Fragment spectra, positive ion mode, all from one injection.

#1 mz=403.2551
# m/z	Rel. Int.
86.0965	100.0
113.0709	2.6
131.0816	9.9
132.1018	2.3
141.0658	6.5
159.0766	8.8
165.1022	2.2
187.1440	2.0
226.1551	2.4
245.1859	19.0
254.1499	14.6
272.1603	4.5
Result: Ion C18H35N4O6+, likely [M+H]+ of C18H34N4O6; structure open. Class: Polypeptides. Observed at 2.3 min.
Assigned peaks: 86.0965 C5H12N+; 131.0816 C5H11N2O2+; 141.0658 C6H9N2O2+; 159.0766 C6H11N2O3+; 245.1859 C12H25N2O3+ (loss of C6H10N2O3); 254.1499 C12H20N3O3+ (loss of C6H15NO3); 272.1603 C12H22N3O4+ (loss of C6H13NO2)

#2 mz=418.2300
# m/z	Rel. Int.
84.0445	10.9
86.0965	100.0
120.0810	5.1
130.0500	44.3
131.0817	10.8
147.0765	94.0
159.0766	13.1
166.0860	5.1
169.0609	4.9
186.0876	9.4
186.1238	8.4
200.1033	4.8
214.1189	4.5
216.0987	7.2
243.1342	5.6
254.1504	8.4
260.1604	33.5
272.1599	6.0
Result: Ion C17H32N5O7+, likely [M+H]+ of C17H31N5O7; structure open. Class: Polypeptides. Observed at 0.6 min.
Assigned peaks: 84.0445 C4H6NO+; 86.0965 C5H12N+; 120.0810 C8H10N+; 130.0500 C5H8NO3+; 131.0817 C5H11N2O2+; 147.0765 C5H11N2O3+; 159.0766 C6H11N2O3+; 166.0860 C9H12NO2+; 169.0609 C7H9N2O3+; 186.0876 C7H12N3O3+; 186.1238 C8H16N3O2+; 200.1033 C8H14N3O3+; 214.1189 C9H16N3O3+; 216.0987 C8H14N3O4+; 243.1342 C11H19N2O4+ (loss of C6H13N3O3); 254.1504 C12H20N3O3+ (loss of C5H12N2O4); 260.1604 C11H22N3O4+ (loss of C6H10N2O3); 272.1599 C12H22N3O4+ (loss of C5H10N2O3)

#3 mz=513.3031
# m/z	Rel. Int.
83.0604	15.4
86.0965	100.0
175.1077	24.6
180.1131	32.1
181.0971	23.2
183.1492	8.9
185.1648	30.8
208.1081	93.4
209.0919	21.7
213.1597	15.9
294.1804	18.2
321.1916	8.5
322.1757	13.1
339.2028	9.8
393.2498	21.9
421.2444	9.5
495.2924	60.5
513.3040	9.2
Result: Ion C23H41N6O7+, likely [M+H]+ of C23H40N6O7; structure open. Class: Polypeptides. Observed at 1.7 min.
Assigned peaks: 83.0604 C4H7N2+; 86.0965 C5H12N+; 175.1077 C7H15N2O3+; 180.1131 C9H14N3O+; 181.0971 C9H13N2O2+; 183.1492 C10H19N2O+; 185.1648 C10H21N2O+; 208.1081 C10H14N3O2+; 209.0919 C10H13N2O3+; 213.1597 C11H21N2O2+; 294.1804 C15H24N3O3+; 322.1757 C16H24N3O4+ (loss of C7H17N3O3); 339.2028 C16H27N4O4+ (loss of C7H14N2O3); 393.2498 C20H33N4O4+ (loss of C3H8N2O3); 421.2444 C21H33N4O5+ (loss of C2H8N2O2); 495.2924 C23H39N6O6+ (loss of H2O); 513.3040 C23H41N6O7+ precursor
Candidates for C23H40N6O7 [M+H]+, with the chance of each: 0.10 CC(C)CC(NC(=O)C1CCCN1C(=O)C(N)CCC(N)=O)C(=O)NC(C(=O)NCC(=O)O)C(C)C (in silico); 0.90 other

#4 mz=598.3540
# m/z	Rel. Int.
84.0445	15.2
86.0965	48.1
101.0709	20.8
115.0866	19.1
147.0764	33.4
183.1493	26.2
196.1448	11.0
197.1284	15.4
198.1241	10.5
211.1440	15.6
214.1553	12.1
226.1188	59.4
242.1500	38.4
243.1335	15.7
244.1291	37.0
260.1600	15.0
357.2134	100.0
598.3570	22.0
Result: Ion C27H48N7O8+, likely [M+H]+ of C27H47N7O8; structure open. Class: Polypeptides. Observed at 2.2 min.
Assigned peaks: 84.0445 C4H6NO+; 86.0965 C5H12N+; 101.0709 C4H9N2O+; 115.0866 C5H11N2O+; 147.0764 C5H11N2O3+; 183.1493 C10H19N2O+; 196.1448 C10H18N3O+; 197.1284 C10H17N2O2+; 198.1241 C9H16N3O2+; 211.1440 C11H19N2O2+; 214.1553 C10H20N3O2+; 226.1188 C10H16N3O3+; 242.1500 C11H20N3O3+; 243.1335 C11H19N2O4+; 244.1291 C10H18N3O4+; 260.1600 C11H22N3O4+; 357.2134 C16H29N4O5+; 598.3570 C27H48N7O8+ precursor

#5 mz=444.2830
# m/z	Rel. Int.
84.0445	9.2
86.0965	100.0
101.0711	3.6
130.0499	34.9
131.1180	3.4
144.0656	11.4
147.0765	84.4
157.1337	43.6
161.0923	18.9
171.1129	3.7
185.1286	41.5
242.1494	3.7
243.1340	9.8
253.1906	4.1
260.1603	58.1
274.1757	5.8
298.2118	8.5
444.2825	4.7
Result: Ion C20H38N5O6+, likely [M+H]+ of C20H37N5O6; structure open. Observed at 2.0 min.
Assigned peaks: 84.0445 C4H6NO+; 86.0965 C5H12N+; 130.0499 C5H8NO3+; 144.0656 C6H10NO3+; 147.0765 C5H11N2O3+; 157.1337 C8H17N2O+; 161.0923 C6H13N2O3+; 185.1286 C9H17N2O2+; 243.1340 C11H19N2O4+; 253.1906 C14H25N2O2+ (loss of C6H13N3O4); 260.1603 C11H22N3O4+ (loss of C9H16N2O2); 274.1757 C12H24N3O4+ (loss of C8H14N2O2); 298.2118 C15H28N3O3+ (loss of C5H10N2O3); 444.2825 C20H38N5O6+ precursor

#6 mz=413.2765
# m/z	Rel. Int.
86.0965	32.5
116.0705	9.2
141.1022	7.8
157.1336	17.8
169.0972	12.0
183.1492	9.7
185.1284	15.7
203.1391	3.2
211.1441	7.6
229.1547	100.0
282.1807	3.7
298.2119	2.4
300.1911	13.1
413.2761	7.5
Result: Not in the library, but it fragments like diprotin A (CCC(C)C(N)C(=O)N1CCCC1C(=O)NC(C(=O)O)C(C)CC) offset by +71.0371 = +C3H5NO. 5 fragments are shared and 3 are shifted. So [M+H]+ of C20H36N4O5. The formula is firmer than the structure. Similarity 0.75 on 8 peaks. Observed at 2.5 min.
Assigned peaks: 86.0965 C5H12N+; 116.0705 C5H10NO2+; 141.1022 C7H13N2O+; 157.1336 C8H17N2O+; 169.0972 C8H13N2O2+; 183.1492 C10H19N2O+; 203.1391 C9H19N2O3+; 211.1441 C11H19N2O2+; 229.1547 C11H21N2O3+ (loss of C9H16N2O2); 282.1807 C14H24N3O3+ (loss of C6H13NO2); 300.1911 C14H26N3O4+ (loss of C6H11NO); 413.2761 C20H37N4O5+ precursor

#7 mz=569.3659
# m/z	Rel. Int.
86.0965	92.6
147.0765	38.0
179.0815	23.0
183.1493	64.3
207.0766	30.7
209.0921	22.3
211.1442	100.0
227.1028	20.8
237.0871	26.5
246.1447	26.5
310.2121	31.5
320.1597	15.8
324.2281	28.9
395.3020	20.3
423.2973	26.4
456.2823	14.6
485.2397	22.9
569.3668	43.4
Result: Ion C27H49N6O7+, likely [M+H]+ of C27H48N6O7; structure open. Class: Polypeptides. Observed at 2.4 min.
Assigned peaks: 86.0965 C5H12N+; 147.0765 C5H11N2O3+; 179.0815 C9H11N2O2+; 183.1493 C10H19N2O+; 207.0766 C10H11N2O3+; 209.0921 C10H13N2O3+; 211.1442 C11H19N2O2+; 246.1447 C10H20N3O4+; 310.2121 C16H28N3O3+; 320.1597 C16H22N3O4+; 324.2281 C17H30N3O3+; 423.2973 C22H39N4O4+ (loss of C5H10N2O3); 456.2823 C21H38N5O6+ (loss of C6H11NO); 569.3668 C27H49N6O7+ precursor

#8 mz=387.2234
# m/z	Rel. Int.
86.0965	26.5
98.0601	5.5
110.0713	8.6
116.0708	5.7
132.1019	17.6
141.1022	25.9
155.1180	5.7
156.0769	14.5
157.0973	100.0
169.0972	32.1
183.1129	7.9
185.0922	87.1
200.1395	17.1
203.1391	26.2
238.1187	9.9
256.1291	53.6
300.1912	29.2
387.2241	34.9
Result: Ion C17H31N4O6+, likely [M+H]+ of C17H30N4O6; structure open. Class: Polypeptides. Observed at 1.7 min.
Assigned peaks: 86.0965 C5H12N+; 98.0601 C5H8NO+; 110.0713 C5H8N3+; 116.0708 C5H10NO2+; 132.1019 C6H14NO2+; 141.1022 C7H13N2O+; 155.1180 C8H15N2O+; 156.0769 C6H10N3O2+; 157.0973 C7H13N2O2+; 169.0972 C8H13N2O2+; 183.1129 C9H15N2O2+; 185.0922 C8H13N2O3+; 200.1395 C9H18N3O2+ (loss of C8H13NO4); 203.1391 C9H19N2O3+ (loss of C8H12N2O3); 238.1187 C11H16N3O3+ (loss of C6H15NO3); 256.1291 C11H18N3O4+ (loss of C6H13NO2); 300.1912 C14H26N3O4+ (loss of C3H5NO2); 387.2241 C17H31N4O6+ precursor

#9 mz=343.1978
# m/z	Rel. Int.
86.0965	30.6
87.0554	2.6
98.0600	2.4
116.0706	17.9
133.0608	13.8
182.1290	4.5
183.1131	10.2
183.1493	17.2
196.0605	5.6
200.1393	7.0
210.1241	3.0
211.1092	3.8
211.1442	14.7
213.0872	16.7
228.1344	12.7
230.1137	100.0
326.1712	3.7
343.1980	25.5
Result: Ion C15H27N4O5+, likely [M+H]+ of C15H26N4O5; structure open. Observed at 0.6 min.
Assigned peaks: 86.0965 C5H12N+; 116.0706 C5H10NO2+; 133.0608 C4H9N2O3+; 182.1290 C9H16N3O+ (loss of C6H11NO4); 183.1131 C9H15N2O2+ (loss of C6H12N2O3); 183.1493 C10H19N2O+ (loss of C5H8N2O4); 196.0605 C9H10NO4+ (loss of C6H17N3O); 200.1393 C9H18N3O2+ (loss of C6H9NO3); 211.1442 C11H19N2O2+ (loss of C4H8N2O3); 213.0872 C9H13N2O4+ (loss of C6H14N2O); 228.1344 C10H18N3O3+ (loss of C5H9NO2); 230.1137 C9H16N3O4+ (loss of C6H11NO); 343.1980 C15H27N4O5+ precursor
Candidates for C15H26N4O5 [M+H]+, with the chance of each: 0.09 Ile-Pro-Asn, CCC(C)C(N)C(=O)N1CCCC1C(=O)NC(CC(N)=O)C(=O)O; 0.04 Ile-Asn-Pro, CCC(C)C(N)C(=O)NC(CC(N)=O)C(=O)N1CCCC1C(=O)O; 0.03 Leu-Asn-Pro, CC(C)CC(N)C(=O)NC(CC(N)=O)C(=O)N1CCCC1C(=O)O; 0.84 other

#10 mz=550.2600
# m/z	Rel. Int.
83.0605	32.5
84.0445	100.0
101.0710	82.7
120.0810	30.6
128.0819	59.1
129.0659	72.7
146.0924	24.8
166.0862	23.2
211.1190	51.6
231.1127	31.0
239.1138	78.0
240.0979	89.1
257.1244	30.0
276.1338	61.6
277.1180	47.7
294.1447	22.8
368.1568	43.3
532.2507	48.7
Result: Ion C24H36N7O8+, likely [M+H]+ of C24H35N7O8; structure open. Class: Polypeptides. Observed at 1.5 min.
Assigned peaks: 83.0605 C4H7N2+; 84.0445 C4H6NO+; 101.0710 C4H9N2O+; 120.0810 C8H10N+; 128.0819 C5H10N3O+; 129.0659 C5H9N2O2+; 146.0924 C5H12N3O2+; 166.0862 C9H12NO2+; 211.1190 C9H15N4O2+; 231.1127 C13H15N2O2+; 240.0979 C10H14N3O4+; 276.1338 C14H18N3O3+; 277.1180 C14H17N2O4+; 368.1568 C15H22N5O6+ (loss of C9H14N2O2); 532.2507 C24H34N7O7+ (loss of H2O)
Candidates for C24H35N7O8 [M+H]+, with the chance of each: 0.17 NC(=O)CCC(N)C(=O)NC(CCC(N)=O)C(=O)NC(CCC(N)=O)C(=O)NC(Cc1ccccc1)C(=O)O (in silico); 0.03 CC(NC(=O)CN)C(=O)NC(CCC(N)=O)C(=O)NC(CCC(N)=O)C(=O)NC(Cc1ccccc1)C(=O)O (in silico); 0.80 other

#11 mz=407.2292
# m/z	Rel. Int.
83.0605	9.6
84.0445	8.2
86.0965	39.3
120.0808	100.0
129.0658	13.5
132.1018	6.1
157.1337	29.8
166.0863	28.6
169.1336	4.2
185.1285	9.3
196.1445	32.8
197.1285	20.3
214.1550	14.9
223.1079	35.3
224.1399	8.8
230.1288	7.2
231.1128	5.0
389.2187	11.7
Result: Ion C20H31N4O5+, likely [M+H]+ of C20H30N4O5; structure open. Class: Polypeptides. Observed at 2.3 min.
Assigned peaks: 83.0605 C4H7N2+; 84.0445 C4H6NO+; 86.0965 C5H12N+; 120.0808 C8H10N+; 129.0658 C5H9N2O2+; 132.1018 C6H14NO2+; 157.1337 C8H17N2O+; 166.0863 C9H12NO2+; 169.1336 C9H17N2O+; 185.1285 C9H17N2O2+; 196.1445 C10H18N3O+; 197.1285 C10H17N2O2+; 214.1550 C10H20N3O2+ (loss of C10H11NO3); 223.1079 C11H15N2O3+ (loss of C9H16N2O2); 224.1399 C11H18N3O2+ (loss of C9H13NO3); 230.1288 C13H16N3O+ (loss of C7H15NO4); 231.1128 C13H15N2O2+ (loss of C7H16N2O3); 389.2187 C20H29N4O4+ (loss of H2O)
Candidates for C20H30N4O5 [M+H]+, with the chance of each: 0.43 Gln-Leu-Phe, CC(C)CC(NC(=O)C(N)CCC(N)=O)C(=O)NC(Cc1ccccc1)C(=O)O; 0.12 Gln-Ile-Phe, CCC(C)C(NC(=O)C(N)CCC(N)=O)C(=O)NC(Cc1ccccc1)C(=O)O; 0.45 other

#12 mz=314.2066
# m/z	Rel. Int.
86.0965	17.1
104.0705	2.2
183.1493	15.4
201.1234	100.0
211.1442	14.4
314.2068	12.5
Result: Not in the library, but it fragments like diprotin A (CCC(C)C(N)C(=O)N1CCCC1C(=O)NC(C(=O)O)C(C)CC) offset by -28.0313 = -C2H4. 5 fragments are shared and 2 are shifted. So [M+H]+ of C15H27N3O4. The scaffold is a hypothesis. Observed at 1.9 min.
Assigned peaks: 86.0965 C5H12N+; 104.0705 C4H10NO2+; 183.1493 C10H19N2O+ (loss of C5H9NO3); 201.1234 C9H17N2O3+ (loss of C6H11NO); 211.1442 C11H19N2O2+ (loss of C4H9NO2); 314.2068 C15H28N3O4+ precursor

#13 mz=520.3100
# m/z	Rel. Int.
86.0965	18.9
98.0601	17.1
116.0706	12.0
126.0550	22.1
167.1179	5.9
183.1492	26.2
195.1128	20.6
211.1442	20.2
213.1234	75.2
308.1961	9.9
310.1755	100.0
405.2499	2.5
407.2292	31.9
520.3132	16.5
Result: Ion C26H42N5O6+, likely [M+H]+ of C26H41N5O6; structure open. Observed at 2.0 min.
Assigned peaks: 86.0965 C5H12N+; 98.0601 C5H8NO+; 116.0706 C5H10NO2+; 126.0550 C6H8NO2+; 167.1179 C9H15N2O+; 183.1492 C10H19N2O+; 195.1128 C10H15N2O2+; 211.1442 C11H19N2O2+; 213.1234 C10H17N2O3+; 308.1961 C16H26N3O3+; 310.1755 C15H24N3O4+; 407.2292 C20H31N4O5+ (loss of C6H11NO); 520.3132 C26H42N5O6+ precursor
Candidates for C26H41N5O6 [M+H]+, with the chance of each: 0.12 CCC(C)C(N)C(=O)N1CCCC1C(=O)N1CCCC1C(=O)N1CCCC1C(=O)N1CCCC1C(=O)O (in silico); 0.08 CC(C)CC(N)C(=O)N1CCCC1C(=O)N1CCCC1C(=O)N1CCCC1C(=O)N1CCCC1C(=O)O (in silico); 0.80 other

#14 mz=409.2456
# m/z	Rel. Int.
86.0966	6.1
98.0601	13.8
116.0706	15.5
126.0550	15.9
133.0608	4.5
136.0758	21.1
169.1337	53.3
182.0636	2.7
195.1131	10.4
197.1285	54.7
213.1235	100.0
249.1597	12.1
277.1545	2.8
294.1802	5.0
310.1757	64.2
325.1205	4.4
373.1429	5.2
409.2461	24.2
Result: Ion C20H33N4O5+, likely [M+H]+ of C20H32N4O5; structure open. Observed at 0.9 min.
Assigned peaks: 86.0966 C5H12N+; 98.0601 C5H8NO+; 116.0706 C5H10NO2+; 126.0550 C6H8NO2+; 133.0608 C4H9N2O3+; 136.0758 C8H10NO+; 169.1337 C9H17N2O+; 195.1131 C10H15N2O2+; 197.1285 C10H17N2O2+; 213.1235 C10H17N2O3+ (loss of C10H16N2O2); 249.1597 C14H21N2O2+ (loss of C6H12N2O3); 294.1802 C15H24N3O3+ (loss of C5H9NO2); 310.1757 C15H24N3O4+ (loss of C5H9NO); 409.2461 C20H33N4O5+ precursor
Candidates for C20H32N4O5 [M+H]+, with the chance of each: 0.22 CC(C)C(N)C(=O)N1CCCC1C(=O)N1CCCC1C(=O)N1CCCC1C(=O)O (in silico); 0.78 other

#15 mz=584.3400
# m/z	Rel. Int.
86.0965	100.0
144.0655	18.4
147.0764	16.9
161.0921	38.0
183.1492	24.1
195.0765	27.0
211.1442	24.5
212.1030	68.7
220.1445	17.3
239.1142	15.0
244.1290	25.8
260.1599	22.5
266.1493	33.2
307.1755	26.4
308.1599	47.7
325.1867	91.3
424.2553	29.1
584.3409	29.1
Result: Ion C26H46N7O8+, likely [M+H]+ of C26H45N7O8; structure open. Class: Polypeptides. Observed at 2.2 min.
Assigned peaks: 86.0965 C5H12N+; 144.0655 C6H10NO3+; 147.0764 C5H11N2O3+; 161.0921 C6H13N2O3+; 183.1492 C10H19N2O+; 195.0765 C9H11N2O3+; 211.1442 C11H19N2O2+; 212.1030 C9H14N3O3+; 220.1445 C12H18N3O+; 239.1142 C10H15N4O3+; 244.1290 C10H18N3O4+; 260.1599 C11H22N3O4+; 266.1493 C13H20N3O3+; 308.1599 C15H22N3O4+; 424.2553 C20H34N5O5+ (loss of C6H12N2O3); 584.3409 C26H46N7O8+ precursor

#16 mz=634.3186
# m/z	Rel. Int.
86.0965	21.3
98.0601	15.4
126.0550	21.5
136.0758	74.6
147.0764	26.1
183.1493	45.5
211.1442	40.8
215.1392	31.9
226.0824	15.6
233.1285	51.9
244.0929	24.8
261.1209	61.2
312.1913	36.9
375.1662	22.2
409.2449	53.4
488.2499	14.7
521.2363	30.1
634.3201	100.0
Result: Ion C29H44N7O9+, likely [M+H]+ of C29H43N7O9; structure open. Observed at 1.7 min.
Assigned peaks: 86.0965 C5H12N+; 98.0601 C5H8NO+; 126.0550 C6H8NO2+; 136.0758 C8H10NO+; 147.0764 C5H11N2O3+; 183.1493 C10H19N2O+; 211.1442 C11H19N2O2+; 215.1392 C10H19N2O3+; 233.1285 C13H17N2O2+; 312.1913 C15H26N3O4+; 488.2499 C24H34N5O6+ (loss of C5H10N2O3); 521.2363 C23H33N6O8+ (loss of C6H11NO); 634.3201 C29H44N7O9+ precursor

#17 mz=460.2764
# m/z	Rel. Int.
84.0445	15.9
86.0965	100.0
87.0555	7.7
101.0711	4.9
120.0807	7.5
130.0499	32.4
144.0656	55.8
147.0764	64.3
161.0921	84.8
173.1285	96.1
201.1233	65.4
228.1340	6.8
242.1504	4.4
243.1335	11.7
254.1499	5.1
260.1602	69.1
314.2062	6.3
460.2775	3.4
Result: Ion C20H38N5O7+, likely [M+H]+ of C20H37N5O7; structure open. Observed at 2.0 min.
Assigned peaks: 84.0445 C4H6NO+; 86.0965 C5H12N+; 87.0555 C3H7N2O+; 101.0711 C4H9N2O+; 120.0807 C8H10N+; 130.0499 C5H8NO3+; 144.0656 C6H10NO3+; 147.0764 C5H11N2O3+; 161.0921 C6H13N2O3+; 173.1285 C8H17N2O2+; 201.1233 C9H17N2O3+; 228.1340 C10H18N3O3+; 242.1504 C11H20N3O3+; 243.1335 C11H19N2O4+; 254.1499 C12H20N3O3+; 260.1602 C11H22N3O4+; 314.2062 C15H28N3O4+ (loss of C5H10N2O3); 460.2775 C20H38N5O7+ precursor

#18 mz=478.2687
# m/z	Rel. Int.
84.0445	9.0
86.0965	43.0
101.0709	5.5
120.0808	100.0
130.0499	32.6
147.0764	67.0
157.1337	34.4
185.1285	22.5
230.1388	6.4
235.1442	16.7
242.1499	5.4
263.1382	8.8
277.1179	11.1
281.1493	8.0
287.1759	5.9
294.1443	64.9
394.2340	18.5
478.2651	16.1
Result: Ion C23H36N5O6+, likely [M+H]+ of C23H35N5O6; structure open. Class: Polypeptides. Observed at 2.3 min.
Assigned peaks: 84.0445 C4H6NO+; 86.0965 C5H12N+; 101.0709 C4H9N2O+; 120.0808 C8H10N+; 130.0499 C5H8NO3+; 147.0764 C5H11N2O3+; 157.1337 C8H17N2O+; 185.1285 C9H17N2O2+; 230.1388 C11H20NO4+; 235.1442 C13H19N2O2+; 242.1499 C11H20N3O3+; 263.1382 C14H19N2O3+; 277.1179 C14H17N2O4+; 281.1493 C14H21N2O4+ (loss of C9H15N3O2); 287.1759 C17H23N2O2+ (loss of C6H13N3O4); 294.1443 C14H20N3O4+ (loss of C9H16N2O2); 394.2340 C20H32N3O5+ (loss of C3H4N2O); 478.2651 C23H36N5O6+ precursor

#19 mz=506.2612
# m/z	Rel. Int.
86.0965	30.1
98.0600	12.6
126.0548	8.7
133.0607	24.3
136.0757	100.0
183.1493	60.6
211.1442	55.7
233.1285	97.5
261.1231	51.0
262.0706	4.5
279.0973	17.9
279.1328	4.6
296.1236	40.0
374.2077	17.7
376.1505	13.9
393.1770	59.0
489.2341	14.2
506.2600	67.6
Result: Ion C24H36N5O7+, likely [M+H]+ of C24H35N5O7; structure open. Observed at 1.7 min.
Assigned peaks: 86.0965 C5H12N+; 98.0600 C5H8NO+; 126.0548 C6H8NO2+; 133.0607 C4H9N2O3+; 136.0757 C8H10NO+; 183.1493 C10H19N2O+; 211.1442 C11H19N2O2+; 233.1285 C13H17N2O2+; 261.1231 C14H17N2O3+; 262.0706 C13H12NO5+; 279.0973 C13H15N2O5+; 296.1236 C13H18N3O5+; 374.2077 C20H28N3O4+ (loss of C4H8N2O3); 376.1505 C18H22N3O6+ (loss of C6H14N2O); 393.1770 C18H25N4O6+ (loss of C6H11NO); 489.2341 C24H33N4O7+ (loss of NH3); 506.2600 C24H36N5O7+ precursor
Candidates for C24H35N5O7 [M+H]+, with the chance of each: 0.06 CC(C)CC(N)C(=O)N1CCCC1C(=O)NC(Cc1ccc(O)cc1)C(=O)NC(CC(N)=O)C(=O)O (in silico); 0.04 CCC(C)C(N)C(=O)N1CCCC1C(=O)NC(Cc1ccc(O)cc1)C(=O)NC(CC(N)=O)C(=O)O (in silico); 0.90 other

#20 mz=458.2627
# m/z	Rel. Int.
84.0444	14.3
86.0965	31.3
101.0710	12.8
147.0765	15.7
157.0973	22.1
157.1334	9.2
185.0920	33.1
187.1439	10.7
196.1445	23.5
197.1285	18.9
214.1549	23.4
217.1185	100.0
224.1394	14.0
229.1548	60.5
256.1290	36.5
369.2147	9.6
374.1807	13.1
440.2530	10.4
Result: Ion C20H36N5O7+, likely [M+H]+ of C20H35N5O7; structure open. Observed at 1.5 min.
Assigned peaks: 84.0444 C4H6NO+; 86.0965 C5H12N+; 101.0710 C4H9N2O+; 147.0765 C5H11N2O3+; 157.0973 C7H13N2O2+; 157.1334 C8H17N2O+; 185.0920 C8H13N2O3+; 187.1439 C9H19N2O2+; 196.1445 C10H18N3O+; 197.1285 C10H17N2O2+; 214.1549 C10H20N3O2+; 217.1185 C9H17N2O4+; 224.1394 C11H18N3O2+; 229.1548 C11H21N2O3+; 256.1290 C11H18N3O4+; 374.1807 C18H24N5O4+ (loss of C2H12O3)

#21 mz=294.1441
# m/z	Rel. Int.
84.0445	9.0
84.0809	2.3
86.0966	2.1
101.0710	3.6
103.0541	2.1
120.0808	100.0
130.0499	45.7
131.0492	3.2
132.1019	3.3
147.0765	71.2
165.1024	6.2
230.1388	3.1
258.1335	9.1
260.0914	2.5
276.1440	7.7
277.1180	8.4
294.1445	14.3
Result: C14H19N3O4, [M+H]+: Phe-Gln or an isomer (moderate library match). NC(=O)CCC(NC(=O)C(N)Cc1ccccc1)C(=O)O. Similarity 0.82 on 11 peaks. Observed at 0.5 min.
Assigned peaks: 84.0445 C4H6NO+; 84.0809 C5H10N+; 86.0966 C5H12N+; 101.0710 C4H9N2O+ (loss of C10H11NO3); 120.0808 C8H10N+ (loss of C6H10N2O4); 130.0499 C5H8NO3+ (loss of C9H12N2O); 131.0492 C9H7O+ (loss of C5H13N3O3); 147.0765 C5H11N2O3+ (loss of C9H9NO); 165.1024 C9H13N2O+ (loss of C5H7NO3); 277.1180 C14H17N2O4+ (loss of NH3); 294.1445 C14H20N3O4+ precursor

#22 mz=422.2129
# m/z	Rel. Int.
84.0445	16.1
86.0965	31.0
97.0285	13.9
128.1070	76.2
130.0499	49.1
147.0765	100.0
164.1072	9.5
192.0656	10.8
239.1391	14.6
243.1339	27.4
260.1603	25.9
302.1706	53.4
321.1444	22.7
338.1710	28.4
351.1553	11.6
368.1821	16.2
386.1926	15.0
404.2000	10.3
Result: Ion C17H32N3O9+, likely [M+H]+ of C17H31N3O9; structure open. Class: Carboxylic acids and derivatives. Observed at 0.6 min.
Assigned peaks: 84.0445 C4H6NO+; 86.0965 C5H12N+; 97.0285 C5H5O2+; 128.1070 C7H14NO+; 130.0499 C5H8NO3+; 147.0765 C5H11N2O3+; 164.1072 C10H14NO+; 192.0656 C10H10NO3+; 239.1391 C12H19N2O3+ (loss of C5H13NO6); 243.1339 C11H19N2O4+ (loss of C6H13NO5); 260.1603 C11H22N3O4+ (loss of C6H10O5); 302.1706 C13H24N3O5+ (loss of C4H8O4); 321.1444 C16H21N2O5+ (loss of CH11NO4); 338.1710 C16H24N3O5+ (loss of CH8O4); 351.1553 C17H23N2O6+ (loss of H9NO3); 368.1821 C17H26N3O6+ (loss of 3 H2O); 386.1926 C17H28N3O7+ (loss of 2 H2O)

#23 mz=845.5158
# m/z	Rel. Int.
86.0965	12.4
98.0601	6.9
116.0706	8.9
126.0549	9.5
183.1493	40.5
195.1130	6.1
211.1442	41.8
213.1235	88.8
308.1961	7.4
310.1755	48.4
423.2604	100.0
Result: The ion is C42H69N8O10+. Class: Polypeptides. Observed at 1.6 min.
Assigned peaks: 86.0965 C5H12N+; 98.0601 C5H8NO+; 116.0706 C5H10NO2+; 126.0549 C6H8NO2+; 183.1493 C10H19N2O+; 195.1130 C10H15N2O2+; 211.1442 C11H19N2O2+; 213.1235 C10H17N2O3+; 308.1961 C16H26N3O3+; 310.1755 C15H24N3O4+

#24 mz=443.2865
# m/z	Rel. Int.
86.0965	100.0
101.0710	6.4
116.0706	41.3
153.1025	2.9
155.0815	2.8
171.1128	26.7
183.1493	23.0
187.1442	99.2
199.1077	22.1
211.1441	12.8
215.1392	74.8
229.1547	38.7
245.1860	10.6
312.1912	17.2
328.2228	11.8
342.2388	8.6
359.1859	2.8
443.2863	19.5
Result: Ion C21H39N4O6+, likely [M+H]+ of C21H38N4O6; structure open. Observed at 2.4 min.
Assigned peaks: 86.0965 C5H12N+; 101.0710 C4H9N2O+; 116.0706 C5H10NO2+; 171.1128 C8H15N2O2+; 183.1493 C10H19N2O+; 187.1442 C9H19N2O2+; 199.1077 C9H15N2O3+; 211.1441 C11H19N2O2+; 215.1392 C10H19N2O3+; 229.1547 C11H21N2O3+; 245.1860 C12H25N2O3+ (loss of C9H14N2O3); 312.1912 C15H26N3O4+ (loss of C6H13NO2); 328.2228 C16H30N3O4+ (loss of C5H9NO2); 342.2388 C17H32N3O4+ (loss of C4H7NO2); 443.2863 C21H39N4O6+ precursor

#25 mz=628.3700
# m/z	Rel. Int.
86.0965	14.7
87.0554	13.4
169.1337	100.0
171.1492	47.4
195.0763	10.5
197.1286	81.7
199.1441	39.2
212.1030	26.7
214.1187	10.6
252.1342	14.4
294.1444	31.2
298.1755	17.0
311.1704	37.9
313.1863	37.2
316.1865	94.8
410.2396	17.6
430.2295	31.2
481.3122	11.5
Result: Ion C28H50N7O9+, likely [M+H]+ of C28H49N7O9; structure open. Class: Polypeptides. Observed at 1.8 min.
Assigned peaks: 86.0965 C5H12N+; 87.0554 C3H7N2O+; 169.1337 C9H17N2O+; 171.1492 C9H19N2O+; 195.0763 C9H11N2O3+; 197.1286 C10H17N2O2+; 199.1441 C10H19N2O2+; 212.1030 C9H14N3O3+; 214.1187 C9H16N3O3+; 252.1342 C12H18N3O3+; 294.1444 C14H20N3O4+; 298.1755 C14H24N3O4+; 430.2295 C18H32N5O7+ (loss of C10H18N2O2)

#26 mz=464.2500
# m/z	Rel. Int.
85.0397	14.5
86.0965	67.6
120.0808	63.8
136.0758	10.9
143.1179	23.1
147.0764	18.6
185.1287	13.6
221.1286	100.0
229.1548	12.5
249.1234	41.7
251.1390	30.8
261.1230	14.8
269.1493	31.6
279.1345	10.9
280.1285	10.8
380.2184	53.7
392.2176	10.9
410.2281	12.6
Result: The ion is C22H34N5O6+. Observed at 2.3 min.
Assigned peaks: 85.0397 C3H5N2O+; 86.0965 C5H12N+; 120.0808 C8H10N+; 136.0758 C8H10NO+; 143.1179 C7H15N2O+; 147.0764 C5H11N2O3+; 185.1287 C9H17N2O2+; 221.1286 C12H17N2O2+; 229.1548 C11H21N2O3+; 249.1234 C13H17N2O3+; 251.1390 C13H19N2O3+; 261.1230 C14H17N2O3+; 269.1493 C13H21N2O4+ (loss of C9H13N3O2); 279.1345 C14H19N2O4+ (loss of C8H15N3O2); 280.1285 C13H18N3O4+ (loss of C9H16N2O2); 380.2184 C19H30N3O5+ (loss of C3H4N2O); 392.2176 C20H30N3O5+ (loss of C2H4N2O); 410.2281 C20H32N3O6+ (loss of C2H2N2)

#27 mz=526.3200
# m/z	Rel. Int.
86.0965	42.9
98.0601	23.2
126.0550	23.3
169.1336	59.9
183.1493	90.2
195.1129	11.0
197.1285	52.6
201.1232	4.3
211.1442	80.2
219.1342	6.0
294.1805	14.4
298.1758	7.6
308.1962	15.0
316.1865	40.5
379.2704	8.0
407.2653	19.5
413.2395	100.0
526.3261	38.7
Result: Ion C25H44N5O7+, likely [M+H]+ of C25H43N5O7; structure open. Class: Polypeptides. Observed at 1.9 min.
Assigned peaks: 86.0965 C5H12N+; 98.0601 C5H8NO+; 126.0550 C6H8NO2+; 169.1336 C9H17N2O+; 183.1493 C10H19N2O+; 195.1129 C10H15N2O2+; 197.1285 C10H17N2O2+; 201.1232 C9H17N2O3+; 211.1442 C11H19N2O2+; 219.1342 C9H19N2O4+; 294.1805 C15H24N3O3+; 298.1758 C14H24N3O4+; 308.1962 C16H26N3O3+; 316.1865 C14H26N3O5+; 407.2653 C21H35N4O4+ (loss of C4H9NO3); 413.2395 C19H33N4O6+ (loss of C6H11NO); 526.3261 C25H44N5O7+ precursor

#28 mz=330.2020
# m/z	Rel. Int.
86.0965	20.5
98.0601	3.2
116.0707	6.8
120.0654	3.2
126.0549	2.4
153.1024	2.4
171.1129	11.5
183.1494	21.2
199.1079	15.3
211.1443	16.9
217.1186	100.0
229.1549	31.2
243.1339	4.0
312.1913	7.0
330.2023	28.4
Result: Ion C15H28N3O5+, likely [M+H]+ of C15H27N3O5; structure open. Class: Carboxylic acids and derivatives. Observed at 1.1 min.
Assigned peaks: 86.0965 C5H12N+; 116.0707 C5H10NO2+; 171.1129 C8H15N2O2+ (loss of C7H13NO3); 183.1494 C10H19N2O+ (loss of C5H9NO4); 199.1079 C9H15N2O3+ (loss of C6H13NO2); 211.1443 C11H19N2O2+ (loss of C4H9NO3); 217.1186 C9H17N2O4+ (loss of C6H11NO); 229.1549 C11H21N2O3+ (loss of C4H7NO2); 243.1339 C11H19N2O4+ (loss of C4H9NO); 312.1913 C15H26N3O4+ (loss of H2O); 330.2023 C15H28N3O5+ precursor
Candidates for C15H27N3O5 [M+H]+, with the chance of each: 0.30 Ile-Pro-Thr, CCC(C)C(N)C(=O)N1CCCC1C(=O)NC(C(=O)O)C(C)O; 0.17 Leu-Pro-Thr, CC(C)CC(N)C(=O)N1CCCC1C(=O)NC(C(=O)O)C(C)O; 0.53 other

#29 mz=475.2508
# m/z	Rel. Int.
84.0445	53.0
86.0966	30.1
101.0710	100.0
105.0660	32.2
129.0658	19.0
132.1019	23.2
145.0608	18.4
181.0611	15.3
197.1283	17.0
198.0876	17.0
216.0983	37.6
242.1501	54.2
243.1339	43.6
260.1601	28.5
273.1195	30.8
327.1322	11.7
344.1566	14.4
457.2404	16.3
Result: Ion C19H35N6O8+, likely [M+H]+ of C19H34N6O8; structure open. Observed at 0.9 min.
Assigned peaks: 84.0445 C4H6NO+; 86.0966 C5H12N+; 101.0710 C4H9N2O+; 105.0660 C3H9N2O2+; 129.0658 C5H9N2O2+; 132.1019 C6H14NO2+; 145.0608 C5H9N2O3+; 181.0611 C8H9N2O3+; 197.1283 C10H17N2O2+; 198.0876 C8H12N3O3+; 216.0983 C8H14N3O4+; 242.1501 C11H20N3O3+; 243.1339 C11H19N2O4+; 260.1601 C11H22N3O4+; 273.1195 C10H17N4O5+; 344.1566 C13H22N5O6+ (loss of C6H13NO2); 457.2404 C19H33N6O7+ (loss of H2O)
Candidates for C19H34N6O8 [M+H]+, with the chance of each: 0.13 CC(C)CC(NC(=O)C(CCC(N)=O)NC(=O)C(CCC(N)=O)NC(=O)C(N)CO)C(=O)O (in silico); 0.87 other

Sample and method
Organism or sample type: Zea mays
Mass spectrometer: Q-Exactive
Preparation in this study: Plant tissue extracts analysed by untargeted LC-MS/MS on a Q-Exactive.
Time: time point T2
Treatment: uninoculated control
Material: seed
Study: Corn Time Laps II
